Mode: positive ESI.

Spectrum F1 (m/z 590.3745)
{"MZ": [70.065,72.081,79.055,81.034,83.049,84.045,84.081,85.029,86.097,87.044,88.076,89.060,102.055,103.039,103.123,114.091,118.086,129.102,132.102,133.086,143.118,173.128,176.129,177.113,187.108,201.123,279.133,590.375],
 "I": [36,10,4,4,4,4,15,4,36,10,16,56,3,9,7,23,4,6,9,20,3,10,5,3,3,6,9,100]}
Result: Composition C26H56NO13+; not identified further. Confidence 0.95. Observed at 2.8 min.
Peaks:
590.375 precursor
177.113 C8H17O4+
176.129 C8H18NO3+
132.102 C6H14NO2+
118.086 C5H12NO2+
114.091 C6H12NO+
103.039 C4H7O3+
102.055 C4H8NO2+
89.060 C4H9O2+
88.076 C4H10NO+
87.044 C4H7O2+
86.097 C5H12N+
85.029 C4H5O2+
84.081 C5H10N+
84.045 C4H6NO+
83.049 C5H7O+
81.034 C5H5O+
79.055 C6H7+
72.081 C4H10N+
70.065 C4H8N+

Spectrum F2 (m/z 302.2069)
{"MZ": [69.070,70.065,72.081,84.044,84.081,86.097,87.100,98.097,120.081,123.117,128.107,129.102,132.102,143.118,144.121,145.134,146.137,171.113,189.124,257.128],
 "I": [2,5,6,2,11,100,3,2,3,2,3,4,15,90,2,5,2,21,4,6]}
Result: Ion C14H28N3O4+, likely [M+H]+ of C14H27N3O4; structure open. Confidence 0.96. Observed at 2.8 min.
Peaks:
189.124 C8H17N2O3+
171.113 C8H15N2O2+
145.134 C7H17N2O+
143.118 C7H15N2O+
132.102 C6H14NO2+
86.097 C5H12N+
84.081 C5H10N+
72.081 C4H10N+
70.065 C4H8N+
Possible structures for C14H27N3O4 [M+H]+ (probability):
Gly-Ile-Ile, CCC(C)C(NC(=O)C(NC(=O)CN)C(C)CC)C(=O)O, p=17%
Gly-Leu-Ile, CCC(C)C(NC(=O)C(CC(C)C)NC(=O)CN)C(=O)O, p=5%
Gly-Ile-Leu, CCC(C)C(NC(=O)CN)C(=O)NC(CC(C)C)C(=O)O, p=4%
other, p=74%

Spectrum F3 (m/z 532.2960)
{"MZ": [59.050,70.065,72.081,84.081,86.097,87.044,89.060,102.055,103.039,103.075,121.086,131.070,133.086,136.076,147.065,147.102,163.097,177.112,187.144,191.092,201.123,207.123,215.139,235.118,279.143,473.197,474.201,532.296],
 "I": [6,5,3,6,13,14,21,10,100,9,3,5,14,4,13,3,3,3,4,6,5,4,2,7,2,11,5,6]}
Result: Ion C22H46NO13+, likely [M+NH4]+ of C22H42O13; structure open. Class: Carboxylic acids and derivatives. Confidence 0.94. Observed at 2.8 min.
Peaks:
532.296 precursor
235.118 C10H19O6+
191.092 C8H15O5+
147.065 C6H11O4+
131.070 C6H11O3+
103.075 C5H11O2+
103.039 C4H7O3+
89.060 C4H9O2+
87.044 C4H7O2+
59.050 C3H7O+
Possible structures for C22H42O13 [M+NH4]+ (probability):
COC(=O)CCOCCOCCOCCOCCOCCOCCOCCOCCOCC(=O)O, p=21%
O=CCOCCOCCOCCOCCOCCOCCOCCOCCOCCOCC(=O)O, p=18%
COC(=O)COCCOCCOCCOCCOCCOCCOCCOCCOCC(=O)OC, p=6%
CC(=O)OCCOCCOCCOCCOCCOCCOCCOCCOCCOCC(=O)O, p=6%
other, p=49%

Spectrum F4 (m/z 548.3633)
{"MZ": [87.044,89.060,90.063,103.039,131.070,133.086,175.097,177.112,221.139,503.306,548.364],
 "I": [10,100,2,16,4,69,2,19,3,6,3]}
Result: Ion C24H54NO12+, likely [M+NH4]+ of C24H50O12; structure open. Class: Organooxygen compounds. Confidence 0.94. Observed at 2.9 min.
Peaks:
548.364 precursor
503.306 C22H47O12+ loss of C2H7N
177.112 C8H17O4+
131.070 C6H11O3+
103.039 C4H7O3+
89.060 C4H9O2+
87.044 C4H7O2+
Possible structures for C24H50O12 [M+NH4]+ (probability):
CCOCCOCCOCCOCCOCCOCCOCCOCCOCCOCCOCCO (in silico), p=13%
other, p=87%

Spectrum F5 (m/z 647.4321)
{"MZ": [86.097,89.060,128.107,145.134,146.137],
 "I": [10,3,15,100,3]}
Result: Unassigned. Observed at 2.9 min.

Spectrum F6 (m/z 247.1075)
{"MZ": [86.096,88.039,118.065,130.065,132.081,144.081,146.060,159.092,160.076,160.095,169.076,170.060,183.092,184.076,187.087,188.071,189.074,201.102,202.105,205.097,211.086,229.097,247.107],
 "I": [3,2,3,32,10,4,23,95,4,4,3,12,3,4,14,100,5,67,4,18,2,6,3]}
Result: Level 2: N-Acetyltryptophan | C13H14N2O3 | [M+H]+ | CC(=O)NC(Cc1c[nH]c2ccccc12)C(=O)O. Observed at 2.9 min.
Peaks:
247.107 precursor
229.097 C13H13N2O2+ loss of H2O
211.086 C13H11N2O+ loss of 2 H2O
205.097 C11H13N2O2+ loss of C2H2O
201.102 C12H13N2O+ loss of CH2O2
188.071 C11H10NO2+ (*C(Cc1c[nH]c2ccccc12)C(=O)O)
187.087 C11H11N2O+ loss of C2H4O2
184.076 C12H10NO+ loss of CH5NO2
183.092 C12H11N2+ loss of CH2O2 + H2O
170.060 C11H8NO+ loss of C2H7NO2
169.076 C11H9N2+ loss of C2H6O3
160.076 C10H10NO+ loss of C3H5NO2
159.092 C10H11N2+ tryptophan immonium
146.060 C9H8NO+
144.081 C10H10N+
132.081 C9H10N+ (*Cc1c[nH]c2ccccc12)
130.065 C9H8N+ indolylmethyl (quinolinium)
118.065 C8H8N+ (*c1c[nH]c2ccccc12)
88.039 C3H6NO2+

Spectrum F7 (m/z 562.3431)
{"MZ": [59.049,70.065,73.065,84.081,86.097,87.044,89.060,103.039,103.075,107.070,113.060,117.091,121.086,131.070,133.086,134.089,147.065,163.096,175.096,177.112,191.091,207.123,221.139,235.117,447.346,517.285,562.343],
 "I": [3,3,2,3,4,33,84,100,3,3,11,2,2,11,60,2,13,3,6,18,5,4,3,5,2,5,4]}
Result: Ion C24H52NO13+, likely [M+NH4]+ of C24H48O13; structure open. Class: Carboxylic acids and derivatives. Confidence 0.99. Observed at 2.9 min.
Peaks:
562.343 precursor
517.285 C22H45O13+ loss of C2H7N
235.117 C10H19O6+
207.123 C9H19O5+
191.091 C8H15O5+
177.112 C8H17O4+
175.096 C8H15O4+
147.065 C6H11O4+
131.070 C6H11O3+
113.060 C6H9O2+
103.039 C4H7O3+
89.060 C4H9O2+
87.044 C4H7O2+
Possible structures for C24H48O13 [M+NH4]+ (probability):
CCOC(=O)COCCOCCOCCOCCOCCOCCOCCOCCOCCOCCO (in silico), p=19%
COC(=O)CCOCCOCCOCCOCCOCCOCCOCCOCCOCCOCCO, p=3%
other, p=78%

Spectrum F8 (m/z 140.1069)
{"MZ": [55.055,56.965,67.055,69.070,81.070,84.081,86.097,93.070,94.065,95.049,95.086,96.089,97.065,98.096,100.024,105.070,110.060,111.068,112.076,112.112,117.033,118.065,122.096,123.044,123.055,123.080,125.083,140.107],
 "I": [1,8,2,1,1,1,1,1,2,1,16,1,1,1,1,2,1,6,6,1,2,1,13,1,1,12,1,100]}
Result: Composition C8H14NO+; not identified further. Confidence 0.99. Observed at 2.9 min.
Peaks:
140.107 precursor
123.080 C8H11O+ loss of NH3
122.096 C8H12N+ loss of H2O
112.112 C7H14N+ loss of CO
112.076 C6H10NO+ loss of C2H4
110.060 C6H8NO+ loss of C2H6
105.070 C8H9+ loss of H2O + NH3
98.096 C6H12N+ loss of C2H2O
97.065 C6H9O+ loss of C2H5N
95.086 C7H11+ loss of CH3NO
95.049 C6H7O+ loss of C2H7N
94.065 C6H8N+ loss of C2H6O
93.070 C7H9+ loss of CH5NO
86.097 C5H12N+ loss of C3H2O
84.081 C5H10N+ loss of C3H4O
81.070 C6H9+ loss of C2H5NO
69.070 C5H9+ loss of C3H5NO
67.055 C5H7+ loss of C3H7NO
55.055 C4H7+ loss of C4H7NO

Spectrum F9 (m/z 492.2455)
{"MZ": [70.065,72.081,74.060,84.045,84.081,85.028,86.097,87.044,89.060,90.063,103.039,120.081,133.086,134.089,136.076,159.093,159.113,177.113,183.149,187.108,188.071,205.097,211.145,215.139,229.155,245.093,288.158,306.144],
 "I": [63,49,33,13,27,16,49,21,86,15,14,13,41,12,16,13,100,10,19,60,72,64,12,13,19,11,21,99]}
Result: Ion C23H34N5O7+, likely [M+H]+ of C23H33N5O7; structure open. Confidence 0.97. Observed at 2.9 min.
Peaks:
306.144 C15H20N3O4+
245.093 C13H13N2O3+
229.155 C11H21N2O3+
215.139 C10H19N2O3+
211.145 C11H19N2O2+
205.097 C11H13N2O2+
188.071 C11H10NO2+
187.108 C8H15N2O3+
183.149 C10H19N2O+
159.113 C7H15N2O2+
136.076 C8H10NO+
120.081 C8H10N+
103.039 C4H7O3+
89.060 C4H9O2+
87.044 C4H7O2+
86.097 C5H12N+
85.028 C4H5O2+
84.081 C5H10N+
84.045 C4H6NO+
74.060 C3H8NO+
72.081 C4H10N+
70.065 C4H8N+
Possible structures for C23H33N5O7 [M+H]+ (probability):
CC(C)C(NC(=O)C(N)CO)C(=O)NC(C(=O)NC(Cc1c[nH]c2ccccc12)C(=O)O)C(C)O (in silico), p=15%
other, p=85%

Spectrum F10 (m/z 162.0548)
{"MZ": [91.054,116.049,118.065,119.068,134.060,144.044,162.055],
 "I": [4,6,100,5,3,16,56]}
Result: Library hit: Indole-3-carboxylic acid; C9H7NO2; [M+H]+; O=C(O)c1c[nH]c2ccccc12. Observed at 3.0 min.
Peaks:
162.055 precursor
144.044 C9H6NO+ loss of H2O
134.060 C8H8NO+ loss of CO
118.065 C8H8N+ loss of CO2
116.049 C8H6N+ loss of CH2O2
91.054 C7H7+ loss of C2HNO2

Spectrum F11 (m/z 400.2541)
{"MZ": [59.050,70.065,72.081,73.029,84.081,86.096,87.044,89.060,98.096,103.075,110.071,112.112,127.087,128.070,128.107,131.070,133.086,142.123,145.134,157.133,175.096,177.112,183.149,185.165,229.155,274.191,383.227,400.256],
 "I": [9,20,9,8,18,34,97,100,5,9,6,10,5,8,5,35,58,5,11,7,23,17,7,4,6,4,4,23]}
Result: Composition C17H38NO9+; not identified further. Confidence 0.99. Observed at 3.0 min.
Peaks:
400.256 precursor
383.227 C17H35O9+ loss of NH3
177.112 C8H17O4+
175.096 C8H15O4+
131.070 C6H11O3+
103.075 C5H11O2+
89.060 C4H9O2+
87.044 C4H7O2+
73.029 C3H5O2+
59.050 C3H7O+

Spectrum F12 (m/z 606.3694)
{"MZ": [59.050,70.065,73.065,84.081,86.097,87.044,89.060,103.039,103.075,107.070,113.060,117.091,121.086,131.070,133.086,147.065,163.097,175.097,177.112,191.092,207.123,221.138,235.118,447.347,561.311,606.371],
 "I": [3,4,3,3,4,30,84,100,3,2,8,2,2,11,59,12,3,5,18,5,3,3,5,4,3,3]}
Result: Ion C26H56NO14+, likely [M+NH4]+ of C26H52O14; structure open. Confidence 0.99. Observed at 3.0 min.
Peaks:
606.371 precursor
235.118 C10H19O6+
191.092 C8H15O5+
177.112 C8H17O4+
175.097 C8H15O4+
147.065 C6H11O4+
131.070 C6H11O3+
113.060 C6H9O2+
103.039 C4H7O3+
89.060 C4H9O2+
87.044 C4H7O2+
Possible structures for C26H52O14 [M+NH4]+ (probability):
CCOC(=O)COCCOCCOCCOCCOCCOCCOCCOCCOCCOCCOCCO (in silico), p=11%
COC(=O)CCOCCOCCOCCOCCOCCOCCOCCOCCOCCOCCOCCO, p=6%
other, p=83%

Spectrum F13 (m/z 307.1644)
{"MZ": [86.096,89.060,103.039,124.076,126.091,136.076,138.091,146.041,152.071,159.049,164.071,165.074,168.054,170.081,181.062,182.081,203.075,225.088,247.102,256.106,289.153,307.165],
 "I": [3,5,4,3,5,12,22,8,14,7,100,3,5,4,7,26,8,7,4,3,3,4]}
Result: Composition C16H23N2O4+; not identified further. Confidence 0.99. Observed at 3.0 min.
Peaks:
307.165 precursor
182.081 C9H12NO3+
170.081 C8H12NO3+
164.071 C9H10NO2+
152.071 C8H10NO2+
138.091 C8H12NO+
136.076 C8H10NO+
126.091 C7H12NO+

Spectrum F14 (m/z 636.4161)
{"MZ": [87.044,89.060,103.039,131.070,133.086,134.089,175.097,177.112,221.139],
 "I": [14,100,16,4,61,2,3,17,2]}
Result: Ion C28H62NO14+, likely [M+NH4]+ of C28H58O14; structure open. Class: Organooxygen compounds. Confidence 0.94. Observed at 3.1 min.
Peaks:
177.112 C8H17O4+
131.070 C6H11O3+
103.039 C4H7O3+
89.060 C4H9O2+
87.044 C4H7O2+
Possible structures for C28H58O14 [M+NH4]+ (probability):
CCOCCOCCOCCOCCOCCOCCOCCOCCOCCOCCOCCOCCOCCO, p=19%
OCCOCCOCCOCCOCCOCCOCCCCOCCOCCOCCOCCOCCOCCO (in silico), p=13%
other, p=68%

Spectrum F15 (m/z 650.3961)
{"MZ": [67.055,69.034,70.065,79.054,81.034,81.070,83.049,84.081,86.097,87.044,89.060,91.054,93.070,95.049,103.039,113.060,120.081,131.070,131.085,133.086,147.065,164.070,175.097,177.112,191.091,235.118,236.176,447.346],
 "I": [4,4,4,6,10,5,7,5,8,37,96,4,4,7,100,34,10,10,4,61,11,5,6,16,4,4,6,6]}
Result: Ion C28H60NO15+, likely [M+NH4]+ of C28H56O15; structure open. Class: Carboxylic acids and derivatives. Confidence 0.96. Observed at 3.1 min.
Peaks:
235.118 C10H19O6+
191.091 C8H15O5+
177.112 C8H17O4+
175.097 C8H15O4+
164.070 C9H10NO2+
147.065 C6H11O4+
131.070 C6H11O3+
113.060 C6H9O2+
103.039 C4H7O3+
95.049 C6H7O+
89.060 C4H9O2+
87.044 C4H7O2+
83.049 C5H7O+
81.070 C6H9+
81.034 C5H5O+
79.054 C6H7+
Possible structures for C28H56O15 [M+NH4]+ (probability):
CCOC(=O)COCCOCCOCCOCCOCCOCCOCCOCCOCCOCCOCCOCCO (in silico), p=6%
COC(=O)CCOCCOCCOCCOCCOCCOCCOCCOCCOCCOCCOCCOCCO, p=4%
other, p=90%

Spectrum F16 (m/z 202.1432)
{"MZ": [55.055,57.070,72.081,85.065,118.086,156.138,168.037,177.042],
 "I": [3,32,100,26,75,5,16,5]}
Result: Ion C10H20NO3+, likely [M+H]+ of C10H19NO3; structure open. Class: Carboxylic acids and derivatives. Confidence 0.98. Observed at 3.2 min.
Peaks:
156.138 C9H18NO+ loss of CH2O2
118.086 C5H12NO2+ loss of C5H8O
85.065 C5H9O+
72.081 C4H10N+
57.070 C4H9+
Possible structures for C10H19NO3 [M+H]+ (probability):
3-methyl-2-(2-methylbutanoylamino)butanoic acid, CCC(C)C(=O)NC(C(=O)O)C(C)C (in silico), p=7%
CC(C)CC(=O)NC(C(=O)O)C(C)C, p=4%
other, p=89%

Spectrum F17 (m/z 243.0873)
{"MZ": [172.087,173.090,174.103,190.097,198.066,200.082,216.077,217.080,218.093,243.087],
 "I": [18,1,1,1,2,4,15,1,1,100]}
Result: Level 2: lumichrome | C12H10N4O2 | [M+H]+ | Cc1cc2nc3nc(O)nc(O)c3nc2cc1C. Observed at 3.2 min.
Peaks:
243.087 precursor
216.077 C11H10N3O2+ loss of HCN
200.082 C11H10N3O+ loss of HNCO
198.066 C11H8N3O+ loss of CH3NO
172.087 C10H10N3+ loss of C2HNO2

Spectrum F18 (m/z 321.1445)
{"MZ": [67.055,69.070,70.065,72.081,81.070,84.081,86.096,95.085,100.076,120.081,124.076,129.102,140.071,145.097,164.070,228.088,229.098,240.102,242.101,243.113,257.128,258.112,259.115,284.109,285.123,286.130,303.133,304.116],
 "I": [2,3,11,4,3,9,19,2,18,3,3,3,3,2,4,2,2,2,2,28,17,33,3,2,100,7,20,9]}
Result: Ion C16H21N2O5+, likely [M+H]+ of C16H20N2O5; structure open. Confidence 0.87. Observed at 3.2 min.
Peaks:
303.133 C16H19N2O4+ loss of H2O
285.123 C16H17N2O3+ loss of 2 H2O
258.112 C15H16NO3+ loss of CH5NO2
257.128 C15H17N2O2+ loss of CH2O2 + H2O
243.113 C14H15N2O2+ loss of C2H6O3
100.076 C5H10NO+
86.096 C5H12N+
84.081 C5H10N+
72.081 C4H10N+
70.065 C4H8N+

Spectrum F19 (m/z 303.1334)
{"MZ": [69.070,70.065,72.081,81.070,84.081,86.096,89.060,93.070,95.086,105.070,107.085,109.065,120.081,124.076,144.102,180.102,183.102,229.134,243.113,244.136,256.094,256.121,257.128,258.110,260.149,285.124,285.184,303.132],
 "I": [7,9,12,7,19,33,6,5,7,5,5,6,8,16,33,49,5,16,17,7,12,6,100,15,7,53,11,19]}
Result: Composition C16H19N2O4+; not identified further. Confidence 0.99. Observed at 3.2 min.
Peaks:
303.132 precursor
285.124 C16H17N2O3+ loss of H2O
257.128 C15H17N2O2+ loss of CH2O2
243.113 C14H15N2O2+ loss of C2H4O2
229.134 C14H17N2O+ loss of C2H2O3
183.102 C10H15O3+
180.102 C10H14NO2+
144.102 C7H14NO2+
124.076 C7H10NO+
120.081 C8H10N+
109.065 C7H9O+
107.085 C8H11+
105.070 C8H9+
95.086 C7H11+
93.070 C7H9+
86.096 C5H12N+
84.081 C5H10N+
81.070 C6H9+
72.081 C4H10N+
70.065 C4H8N+
69.070 C5H9+

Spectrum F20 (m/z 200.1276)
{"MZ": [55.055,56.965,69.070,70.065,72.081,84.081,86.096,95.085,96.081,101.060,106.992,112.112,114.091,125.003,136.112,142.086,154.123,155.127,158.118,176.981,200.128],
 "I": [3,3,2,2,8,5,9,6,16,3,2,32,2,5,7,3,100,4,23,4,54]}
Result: Ion C10H18NO3+, likely [M+H]+ of C10H17NO3; structure open. Confidence 0.76. Observed at 3.3 min.
Peaks:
200.128 precursor
158.118 C8H16NO2+ loss of C2H2O
154.123 C9H16NO+ loss of CH2O2
136.112 C9H14N+ loss of CH2O2 + H2O
112.112 C7H14N+ loss of C3H4O3
96.081 C6H10N+
95.085 C7H11+
86.096 C5H12N+
84.081 C5H10N+
72.081 C4H10N+
Possible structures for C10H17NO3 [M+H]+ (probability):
3-methyl-2-[[(Z)-4-oxopent-2-en-2-yl]amino]butanoic acid, CC(=O)C=C(C)NC(C(=O)O)C(C)C, p=45%
other, p=55%

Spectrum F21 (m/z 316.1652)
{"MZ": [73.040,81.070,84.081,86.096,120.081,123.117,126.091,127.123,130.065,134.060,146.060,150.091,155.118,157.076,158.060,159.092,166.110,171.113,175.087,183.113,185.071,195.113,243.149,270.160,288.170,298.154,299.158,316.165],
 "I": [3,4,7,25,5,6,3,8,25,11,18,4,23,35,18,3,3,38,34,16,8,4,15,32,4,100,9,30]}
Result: C17H21N3O3, [M+H]+, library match (level 2). SMILES CC(C)CC1NC(=O)C2CC3(O)c4ccccc4NC3N2C1=O Isomers are not excluded. Belongs to Organoheterocyclic compounds / Indoles and derivatives. Observed at 3.3 min.
Peaks:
316.165 precursor
298.154 C17H20N3O2+ loss of H2O
288.170 C16H22N3O2+ loss of CO
270.160 C16H20N3O+ loss of CH2O2
243.149 C15H19N2O+ loss of C2H3NO2
195.113 C10H15N2O2+
185.071 C11H9N2O+
183.113 C9H15N2O2+
175.087 C10H11N2O+
171.113 C8H15N2O2+
159.092 C10H11N2+
158.060 C10H8NO+
157.076 C10H9N2+
155.118 C8H15N2O+
150.091 C9H12NO+
146.060 C9H8NO+
134.060 C8H8NO+
130.065 C9H8N+
127.123 C7H15N2+
126.091 C7H12NO+
120.081 C8H10N+
86.096 C5H12N+
84.081 C5H10N+
73.040 C2H5N2O+

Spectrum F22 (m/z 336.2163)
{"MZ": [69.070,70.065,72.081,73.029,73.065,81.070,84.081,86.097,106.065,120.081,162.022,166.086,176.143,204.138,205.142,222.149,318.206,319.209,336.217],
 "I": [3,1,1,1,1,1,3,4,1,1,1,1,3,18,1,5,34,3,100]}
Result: Ion C19H30NO4+, likely [M+H]+ of C19H29NO4; structure open. Confidence 0.74. Observed at 3.4 min.
Peaks:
336.217 precursor
318.206 C19H28NO3+ loss of H2O
222.149 C13H20NO2+
204.138 C13H18NO+
176.143 C12H18N+
86.097 C5H12N+
84.081 C5H10N+
69.070 C5H9+

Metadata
Organism: Homo sapiens
Instrument: Q Exactive
Study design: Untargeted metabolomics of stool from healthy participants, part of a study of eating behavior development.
Clinical group: healthy
Extract: ethanol-water (9:1)
Method: C18 RP-UHPLC, Q Exactive, positive mode
Material: stool
Project: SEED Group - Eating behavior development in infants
